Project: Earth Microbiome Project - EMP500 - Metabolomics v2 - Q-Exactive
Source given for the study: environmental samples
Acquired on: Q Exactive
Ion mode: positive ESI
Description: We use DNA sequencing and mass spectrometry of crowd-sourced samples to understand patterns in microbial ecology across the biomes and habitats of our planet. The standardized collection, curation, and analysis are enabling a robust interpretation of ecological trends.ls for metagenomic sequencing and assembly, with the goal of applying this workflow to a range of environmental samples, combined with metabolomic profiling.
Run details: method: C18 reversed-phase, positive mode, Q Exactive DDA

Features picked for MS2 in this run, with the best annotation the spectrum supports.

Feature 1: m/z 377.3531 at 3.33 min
large (over 33%): 72.081 [C4H10N+]	140.143 [C9H18N+]	377.352 [C24H45N2O+ precursor]
medium (8 to 33%): 69.070 [C5H9+]	70.065 [C4H8N+]	84.081 [C5H10N+]	274.253 [C19H32N+]	292.263 [C19H34NO+ (loss of C5H11N)]	359.342 [C24H43N2+ (loss of H2O)]
small (up to 8%): 133.101 [C10H13+]	138.127 [C9H16N+]	147.117 [C11H15+]	150.128 [C10H16N+]	157.170 [C9H21N2+]
-> C24H45N2O+; most likely C24H44N2O as [M+H]+. No structure assigned.

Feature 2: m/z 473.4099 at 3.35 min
large (over 33%): 473.410 [C30H53N2O2+ precursor]
medium (8 to 33%): 164.143 [C11H18N+]	236.201 [C15H26NO+]
small (up to 8%): 136.112 [C9H14N+]	166.159 [C11H20N+]	210.185 [C13H24NO+]	222.185 [C14H24NO+]	234.185 [C15H24NO+]	238.216 [C15H28NO+]	250.217 [C16H28NO+]	252.232 [C16H30NO+]	264.232 [C17H30NO+]	455.254	455.399 [C30H51N2O+ (loss of H2O)]
-> Ion formula probably C30H53N2O2+.
Possible structures for C30H52N2O2 [M+H]+ (probability): CC1CN2CCCC3CCCCCCC4OC5C(CCCCCC(C1=O)C32)CCCN5CC4C 0.12; something else 0.88

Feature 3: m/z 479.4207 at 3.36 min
large (over 33%): 84.081 [C5H10N+]	174.149 [C9H20NO2+]
medium (8 to 33%): 72.081 [C4H10N+]	140.143 [C9H18N+]	156.138 [C9H18NO+]	479.423 [C29H55N2O3+ precursor]
small (up to 8%): 69.070	70.065	141.146	306.278	340.285
-> Ion formula probably C29H55N2O3+.

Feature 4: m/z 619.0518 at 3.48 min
large (over 33%): 148.087 [C8H10N3+]
medium (8 to 33%): 84.056 [C3H6N3+]	160.087 [C9H10N3+]
small (up to 8%): 96.055	98.071	122.071 [C6H8N3+]	177.113	201.113	231.135	243.135 [C12H15N6+]	248.162	260.162	448.120 [C17H23BrN9O+]	619.052 [C22H25Br2N10O2+ precursor]
-> C22H25Br2N10O2+; most likely C22H24Br2N10O2 as [M+H]+. No structure assigned.
Possible structures for C22H24Br2N10O2 [M+H]+ (probability): Sceptrin, N=c1[nH]cc(C2C(CNC(=O)c3cc(Br)c[nH]3)C(CNC(=O)c3cc(Br)c[nH]3)C2c2c[nH]c(=N)[nH]2)[nH]1 0.39; Ageliferin, Nc1nc(C2c3[nH]c(N)nc3CC(CNC(=O)c3cc(Br)c[nH]3)C2CNC(=O)c2cc(Br)c[nH]2)c[nH]1 0.28; Nc1ncc(C(CCNC(=O)c2cc(Br)c[nH]2)c2[nH]c(N)nc2C=CCNC(=O)c2cc(Br)c[nH]2)[nH]1 0.09; something else 0.24

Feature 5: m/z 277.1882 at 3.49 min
large (over 33%): 189.113 [C10H13N4+ (loss of C2H8N4)]	201.113	218.140 [C11H16N5+ (loss of CH5N3)]	260.162 [C12H18N7+ (loss of NH3)]	277.187 [C12H21N8+ precursor]
medium (8 to 33%): 98.071 [C4H8N3+]	134.071 [C7H8N3+]	136.087 [C7H10N3+]	148.087 [C8H10N3+]	195.091	231.135 [C11H15N6+ (loss of CH6N2)]	243.136	248.161 [C11H18N7+ (loss of CH3N)]	261.992
-> C12H21N8+; most likely C12H20N8 as [M+H]+. No structure assigned.

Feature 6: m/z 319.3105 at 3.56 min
large (over 33%): 84.081 [C5H10N+]	100.112 [C6H14N+]	117.138 [C6H17N2+]	119.085 [C9H11+]	133.101 [C10H13+]	147.117 [C11H15+]	203.179 [C15H23+]	319.311 [C21H39N2+ precursor]
medium (8 to 33%): 72.081 [C4H10N+]	95.085 [C7H11+]	98.096 [C6H12N+]	129.138 [C7H17N2+]	173.937
small (up to 8%): 107.085 [C8H11+]
-> C21H39N2+; most likely C21H38N2 as [M+H]+. No structure assigned.

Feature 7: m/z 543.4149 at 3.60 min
large (over 33%): 246.221 [C17H28N+]	543.415 [C33H55N2O4+ precursor]
medium (8 to 33%): 525.404 [C33H53N2O3+ (loss of H2O)]
small (up to 8%): 93.070	96.081 [C6H10N+]	122.096	123.104	124.112	136.112	260.237 [C18H30N+]	264.232	272.164	303.241	508.377
-> Ion formula C33H55N2O4+; adduct and structure open.

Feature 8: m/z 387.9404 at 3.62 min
large (over 33%): 122.071 [C6H8N3+ (*CC=Cc1c[nH]c(N)n1)]
medium (8 to 33%): 80.050 [C5H6N+]	110.071 [C5H8N3+ (*C=Cc1c[nH]c(N)n1)]
small (up to 8%): 68.050 [C4H6N+]	96.055 [C4H6N3+]	139.098 [C6H11N4+ (*NCC=Cc1c[nH]c(N)n1)]	249.849	387.940 [C11H12Br2N5O+ precursor]
-> Level 2: Oroidin - CASMI2016 Category 1 - Challenge 7 | C11H11Br2N5O | [M+H]+ | Nc1nc(C=CCNC(=O)c2cc(Br)c(Br)[nH]2)c[nH]1

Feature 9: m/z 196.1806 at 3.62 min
large (over 33%): 60.056	69.070 [C5H9+]	128.118 [C6H14N3+ (loss of C5H8)]	196.180 [C11H22N3+ precursor]
medium (8 to 33%): 72.056
small (up to 8%): 55.018	55.055 [C4H7+]	70.065 [C4H8N+]	86.097	100.112 [C6H14N+ (loss of C5H8N2)]	125.096	134.100	140.082	191.059
-> C11H22N3+; most likely C11H21N3 as [M+H]+. No structure assigned. Class: Organonitrogen compounds.
Possible structures for C11H21N3 [M+H]+ (probability): Pterogynidine, CC(C)=CCNC(=N)NCC=C(C)C 0.21; pterogynine, CC(C)=CCN(CC=C(C)C)C(=N)N 0.12; something else 0.67

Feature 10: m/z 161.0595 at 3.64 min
large (over 33%): 105.070 [C8H9+ (loss of C2O2)]	161.060 [C10H9O2+ precursor]
medium (8 to 33%): 119.085	133.065 [C9H9O+ (loss of CO)]	133.101
small (up to 8%): 55.018 [C3H3O+]	79.054 [C6H7+ (loss of C4H2O2)]	91.054 [C7H7+ (loss of C3H2O2)]	93.070	103.054 [C8H7+ (loss of C2H2O2)]	128.062	131.085	143.085	146.072
-> Ion formula C10H9O2+; adduct and structure open.
Possible structures (probability): 2-Methoxycinnamic acid, COc1ccccc1C=CC(=O)O as [M+H-H2O]+ 0.18; 6-Methylcoumarin, Cc1ccc2oc(=O)ccc2c1 as [M+H]+ 0.03; something else 0.79

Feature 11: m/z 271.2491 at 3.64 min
large (over 33%): 212.201 [C13H26NO+ (loss of CH5N3)]	271.249 [C14H31N4O+ precursor]
medium (8 to 33%): 86.096 [C5H12N+]	128.118 [C6H14N3+]	254.222 [C14H28N3O+ (loss of NH3)]
small (up to 8%): 57.070 [C4H9+]	72.081 [C4H10N+]	109.101	111.091	114.102 [C5H12N3+]	129.102 [C6H13N2O+]	211.217 [C13H27N2+ (loss of CH4N2O)]	229.227 [C13H29N2O+ (loss of CH2N2)]	237.196
-> C14H31N4O+; most likely C14H30N4O as [M+H]+. No structure assigned.

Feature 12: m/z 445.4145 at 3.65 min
large (over 33%): 72.081 [C4H10N+]	140.143 [C9H18N+]
medium (8 to 33%): 69.070 [C5H9+]	70.065 [C4H8N+]	98.096 [C6H12N+]	138.128 [C9H16N+]	148.087	445.418 [C29H53N2O+ precursor]
small (up to 8%): 84.081 [C5H10N+]	106.065	165.113	237.232	306.279 [C20H36NO+]	360.326
-> C29H53N2O+; most likely C29H52N2O as [M+H]+. No structure assigned.
Possible structures for C29H52N2O [M+H]+ (probability): CC(C)=CCNCCCCN(CC=C(C)C)CC1C(C)=CCC2C(C)(C)C(O)CCC12C 0.54; something else 0.46

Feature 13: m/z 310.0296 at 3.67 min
large (over 33%): 171.939 [C5H3BrNO+]
medium (8 to 33%): 122.071 [C6H8N3+]	148.087 [C8H10N3+]
small (up to 8%): 83.037	84.056	94.029	139.098 [C6H11N4+]	152.087	165.077	201.113	231.135	260.162	277.188	303.167
-> C11H13BrN5O+; most likely C11H12BrN5O as [M+H]+. No structure assigned.
Possible structures for C11H12BrN5O [M+H]+ (probability): Nc1ncc(CC=CNC(=O)c2cc(Br)c[nH]2)[nH]1 0.16; N=c1[nH]cc(C=CCNC(=O)c2ccc(Br)[nH]2)[nH]1 0.08; NC1=NCC(=CC2CN=C(c3cc(Br)c[nH]3)O2)N1 0.05; something else 0.71

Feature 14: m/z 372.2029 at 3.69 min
large (over 33%): 246.098 [C11H12N5O2+]	340.176 [C18H22N5O2+ (loss of CH4O)]	372.203 [C19H26N5O3+ precursor]
medium (8 to 33%): 71.049 [C4H7O+]	127.112 [C8H15O+]	187.050 [C10H7N2O2+]	217.072 [C10H9N4O2+]	229.071 [C11H9N4O2+]	323.150 [C18H19N4O2+ (loss of CH7NO)]	337.166 [C19H21N4O2+ (loss of H2O + NH3)]	354.192 [C19H24N5O2+ (loss of H2O)]
small (up to 8%): 95.085 [C7H11+]	297.170 [C17H21N4O+ (loss of C2H5NO2)]	311.150 [C17H19N4O2+ (loss of C2H7NO)]
-> C19H26N5O3+; most likely C19H25N5O3 as [M+H]+. No structure assigned.

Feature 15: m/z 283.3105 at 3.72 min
large (over 33%): 72.081 [C4H10N+]	212.237 [C14H30N+ (loss of C4H9N)]	283.310 [C18H39N2+ precursor]
medium (8 to 33%): 266.284 [C18H36N+ (loss of NH3)]
small (up to 8%): 58.029	98.096	126.102	157.145	251.848
-> C18H39N2+; most likely C18H38N2 as [M+H]+. No structure assigned.

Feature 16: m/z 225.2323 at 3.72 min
large (over 33%): 72.081 [C4H10N+]	81.070 [C6H9+]
medium (8 to 33%): 58.066 [C3H8N+]	95.085 [C7H11+]	208.206 [C14H26N+ (loss of NH3)]
small (up to 8%): 67.054 [C5H7+]	69.070 [C5H9+]	70.065	86.096 [C5H12N+]	89.107 [C4H13N2+]	96.081	137.132	216.203	225.231 [C14H29N2+ precursor]
-> C14H29N2+; most likely C14H28N2 as [M+H]+. No structure assigned.

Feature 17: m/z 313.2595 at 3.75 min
large (over 33%): 212.175 [C11H22N3O+]	313.259 [C16H33N4O2+ precursor]
medium (8 to 33%): 152.143 [C10H18N+]	170.154 [C10H20NO+]	253.227 [C15H29N2O+ (loss of CH4N2O)]	254.211 [C15H28NO2+ (loss of CH5N3)]	296.233 [C16H30N3O2+ (loss of NH3)]
small (up to 8%): 57.070 [C4H9+]	140.143 [C9H18N+]	153.127 [C10H17O+]	195.149 [C11H19N2O+]	198.160 [C10H20N3O+]	236.201 [C15H26NO+ (loss of CH7N3O)]	279.206
-> C16H33N4O2+; most likely C16H32N4O2 as [M+H]+. No structure assigned.

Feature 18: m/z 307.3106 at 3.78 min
large (over 33%): 86.096 [C5H12N+]
medium (8 to 33%): 84.081 [C5H10N+]	276.268 [C19H34N+ (loss of CH5N)]	307.310 [C20H39N2+ precursor]
small (up to 8%): 72.081	98.096	115.123
-> Ion formula C20H39N2+; adduct and structure open.

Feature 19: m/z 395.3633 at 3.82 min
large (over 33%): 72.081 [C4H10N+]	84.081 [C5H10N+]	174.149 [C9H20NO2+]	395.363 [C24H47N2O2+ precursor]
medium (8 to 33%): 81.070 [C6H9+]	140.143 [C9H18N+]	157.170 [C9H21N2+]	276.268 [C19H34N+]
small (up to 8%): 58.066 [C3H8N+]	69.070 [C5H9+]	86.096 [C5H12N+]	95.085 [C7H11+]	109.101 [C8H13+]	156.138 [C9H18NO+]
-> Ion formula probably C24H47N2O2+.

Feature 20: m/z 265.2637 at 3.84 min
large (over 33%): 100.112 [C6H14N+]
medium (8 to 33%): 72.081 [C4H10N+]	81.070 [C6H9+]	149.132 [C11H17+]	220.206 [C15H26N+ (loss of C2H7N)]	247.229	256.235	265.264 [C17H33N2+ precursor]
small (up to 8%): 67.055	79.054	93.070 [C7H9+]	107.085 [C8H11+]	121.101	256.736
-> C17H33N2+; most likely C17H32N2 as [M+H]+. No structure assigned.

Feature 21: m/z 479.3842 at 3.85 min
large (over 33%): 479.383 [C28H51N2O4+ precursor]
medium (8 to 33%): 174.149 [C9H20NO2+]	443.363 [C28H47N2O2+ (loss of 2 H2O)]	461.373 [C28H49N2O3+ (loss of H2O)]
small (up to 8%): 72.081 [C4H10N+]	84.081 [C5H10N+]	96.081 [C6H10N+]	112.075 [C6H10NO+]	140.143 [C9H18N+]	210.185 [C13H24NO+]	222.185 [C14H24NO+]	415.367 [C27H47N2O+ (loss of CH2O2 + H2O)]	425.351 [C28H45N2O+ (loss of 3 H2O)]	431.364 [C27H47N2O2+ (loss of CH4O2)]
-> C28H51N2O4+; most likely C28H50N2O4 as [M+H]+. No structure assigned.

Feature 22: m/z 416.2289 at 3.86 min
large (over 33%): 246.098 [C11H12N5O2+]	384.203 [C20H26N5O3+ (loss of CH4O)]	416.229 [C21H30N5O4+ precursor]
medium (8 to 33%): 132.102 [C6H14NO2+]	139.112 [C9H15O+]	187.050 [C10H7N2O2+]	217.072 [C10H9N4O2+]	229.072 [C11H9N4O2+]	366.192 [C20H24N5O2+ (loss of CH6O2)]
small (up to 8%): 69.070 [C5H9+]	86.096 [C5H12N+]	100.112 [C6H14N+]	171.138 [C10H19O2+]	349.166 [C20H21N4O2+ (loss of CH9NO2)]
-> C21H30N5O4+; most likely C21H29N5O4 as [M+H]+. No structure assigned.

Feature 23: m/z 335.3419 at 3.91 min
large (over 33%): 98.096 [C6H12N+]	114.128 [C7H16N+]	335.342 [C22H43N2+ precursor]
medium (8 to 33%): 290.284 [C20H36N+ (loss of C2H7N)]
small (up to 8%): 95.085	109.101	121.101	123.117	135.117	143.154	149.132
-> Ion formula C22H43N2+; adduct and structure open.

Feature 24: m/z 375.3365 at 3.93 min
large (over 33%): 72.081 [C4H10N+]	84.081 [C5H10N+]	375.339 [C24H43N2O+ precursor]
medium (8 to 33%): 69.070 [C5H9+]	98.096 [C6H12N+]	205.097	301.272	304.263 [C20H34NO+ (loss of C4H9N)]
small (up to 8%): 70.065 [C4H8N+]	140.143 [C9H18N+]	149.132 [C11H17+]	189.164 [C14H21+]	290.248 [C19H32NO+ (loss of C5H11N)]	307.274 [C19H35N2O+ (loss of C5H8)]
-> C24H43N2O+; most likely C24H42N2O as [M+H]+. No structure assigned.

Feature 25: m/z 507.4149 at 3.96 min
large (over 33%): 461.410 [C29H53N2O2+ (loss of CH2O2)]	507.414 [C30H55N2O4+ precursor]
medium (8 to 33%): 471.394 [C30H51N2O2+ (loss of 2 H2O)]	489.404 [C30H53N2O3+ (loss of H2O)]
small (up to 8%): 96.081 [C6H10N+]	112.075 [C6H10NO+]	208.205 [C14H26N+]	222.185 [C14H24NO+]	222.221 [C15H28N+]	224.201 [C14H26NO+]	236.200 [C15H26NO+]	238.216 [C15H28NO+]	443.398 [C29H51N2O+ (loss of CH2O2 + H2O)]	453.383 [C30H49N2O+ (loss of 3 H2O)]
-> C30H55N2O4+; most likely C30H54N2O4 as [M+H]+. No structure assigned.
Possible structures for C30H54N2O4 [M+H]+ (probability): CC1CN2CCCCC3(O)CCCCCCC4CCN5CCCC(O)(CCCCCCC1OC23)C5O4 (in silico) 0.09; CC1CN2CCCC3CCCCCCC4OC5N(CCCC5(O)CCCCCCC1OC32)CC4CO (in silico) 0.04; CC1CCCCCCC2CCN3CCCC(O)(CCCCCCC4CCN5CCCC1(O)C5O4)C3O2 (in silico) 0.04; something else 0.83

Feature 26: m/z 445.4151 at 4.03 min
large (over 33%): 72.081 [C4H10N+]	140.143 [C9H18N+]
medium (8 to 33%): 69.070 [C5H9+]	445.415 [C29H53N2O+ precursor]
small (up to 8%): 70.065 [C4H8N+]	95.085	107.085	119.085	133.101	138.127	141.146	147.116	306.279	360.325 [C24H42NO+ (loss of C5H11N)]
-> C29H53N2O+; most likely C29H52N2O as [M+H]+. No structure assigned.
Possible structures for C29H52N2O [M+H]+ (probability): CC(C)=CCNCCCCN(CC=C(C)C)CC1C(C)=CCC2C(C)(C)C(O)CCC12C 0.54; something else 0.46

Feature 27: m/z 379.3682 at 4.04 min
large (over 33%): 72.081 [C4H10N+]	140.143 [C9H18N+]	379.368 [C24H47N2O+ precursor]
medium (8 to 33%): 69.070 [C5H9+]	70.065 [C4H8N+]	81.070 [C6H9+]	84.081 [C5H10N+]	95.085 [C7H11+]	96.081 [C6H10N+]	109.101 [C8H13+]	123.117 [C9H15+]	135.117 [C10H15+]	149.132 [C11H17+]	157.170 [C9H21N2+]
-> C24H47N2O+; most likely C24H46N2O as [M+H]+. No structure assigned. Class: Prenol lipids.

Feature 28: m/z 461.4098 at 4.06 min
large (over 33%): 72.081 [C4H10N+]	140.143 [C9H18N+]	461.409 [C29H53N2O2+ precursor]
medium (8 to 33%): 69.070 [C5H9+]	70.065 [C4H8N+]	156.138 [C9H18NO+]	236.200 [C15H26NO+]
small (up to 8%): 84.081 [C5H10N+]	138.128 [C9H16N+]	222.185 [C14H24NO+]	224.200 [C14H26NO+]	238.217 [C15H28NO+]	322.274 [C20H36NO2+]	443.403
-> C29H53N2O2+; most likely C29H52N2O2 as [M+H]+. No structure assigned.

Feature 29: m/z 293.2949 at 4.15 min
large (over 33%): 72.081 [C4H10N+]	137.132 [C10H17+]	293.295 [C19H37N2+ precursor]
medium (8 to 33%): 81.070 [C6H9+]	84.081 [C5H10N+]	89.107 [C4H13N2+]	95.085 [C7H11+]	109.101 [C8H13+]	149.132 [C11H17+]
small (up to 8%): 69.070 [C5H9+]	121.101 [C9H13+]	123.117 [C9H15+]	135.117 [C10H15+]	276.268 [C19H34N+ (loss of NH3)]
-> C19H37N2+; most likely C19H36N2 as [M+H]+. No structure assigned.
Possible structures for C19H36N2 [M+H]+ (probability): CC(C)=CCCC(C)=CCCC(C)=CCNCCCCN 0.47; something else 0.53

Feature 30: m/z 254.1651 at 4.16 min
large (over 33%): 197.094 [C12H11N3+•]	254.165 [C16H20N3+ precursor]
medium (8 to 33%): 180.068 [C12H8N2+•]	181.076 [C12H9N2+ (loss of C4H11N)]	237.138 [C16H17N2+ (loss of NH3)]
small (up to 8%): 169.076	182.084	184.086	195.091	211.109	222.114	225.138 [C15H17N2+ (loss of CH3N)]
-> C16H20N3+; most likely C16H19N3 as [M+H]+. No structure assigned.
